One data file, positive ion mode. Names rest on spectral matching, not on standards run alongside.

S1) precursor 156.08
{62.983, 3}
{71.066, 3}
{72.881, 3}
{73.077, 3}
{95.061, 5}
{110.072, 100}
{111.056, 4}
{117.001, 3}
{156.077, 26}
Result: Unknown. RT = 25.5 min

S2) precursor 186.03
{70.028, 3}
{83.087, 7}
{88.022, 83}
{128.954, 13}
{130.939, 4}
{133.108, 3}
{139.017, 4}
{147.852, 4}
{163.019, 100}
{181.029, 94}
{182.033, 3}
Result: Unknown. RT = 25.5 min

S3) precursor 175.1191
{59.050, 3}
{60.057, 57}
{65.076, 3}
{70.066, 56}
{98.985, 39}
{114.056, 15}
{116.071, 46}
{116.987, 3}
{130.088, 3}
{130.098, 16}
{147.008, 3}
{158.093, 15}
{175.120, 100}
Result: Tentative: Arginine (C6H14N4O2, [M+H]+), N=C(N)NCCCC(N)C(=O)O, or a close isomer. Belongs to Carboxylic acids and derivatives. RT = 25.6 min.
Peaks:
  70.066: C4H8N+
  116.071: C5H10NO2+ (loss of CH5N3)
  130.098: C5H12N3O+ (loss of CH3NO)
  158.093: C6H12N3O2+ (loss of NH3)
  175.120: C6H15N4O2+ precursor

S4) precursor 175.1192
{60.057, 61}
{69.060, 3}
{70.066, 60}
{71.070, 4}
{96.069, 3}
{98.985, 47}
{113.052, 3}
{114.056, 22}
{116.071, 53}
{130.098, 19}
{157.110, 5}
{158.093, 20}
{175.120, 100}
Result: Tentative: Arginine (C6H14N4O2, [M+H]+), N=C(N)NCCCC(N)C(=O)O, or a close isomer. Compound class: Organic acids and derivatives > Carboxylic acids and derivatives. RT = 25.7 min.
Peaks:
  70.066: C4H8N+
  116.071: C5H10NO2+ (loss of CH5N3)
  130.098: C5H12N3O+ (loss of CH3NO)
  157.110: C6H13N4O+ (loss of H2O)
  158.093: C6H12N3O2+ (loss of NH3)
  175.120: C6H15N4O2+ precursor

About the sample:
Instrument: Q Exactive
Preparation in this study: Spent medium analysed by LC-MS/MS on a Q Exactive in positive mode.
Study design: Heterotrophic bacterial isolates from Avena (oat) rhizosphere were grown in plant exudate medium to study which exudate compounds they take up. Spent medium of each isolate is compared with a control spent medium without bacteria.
Sample metadata: method: Q Exactive, positive mode, LC-MS/MS; material: spent medium; treatment: no bacteria (control); run type: medium control
Study: Avena isolates exudates uptake
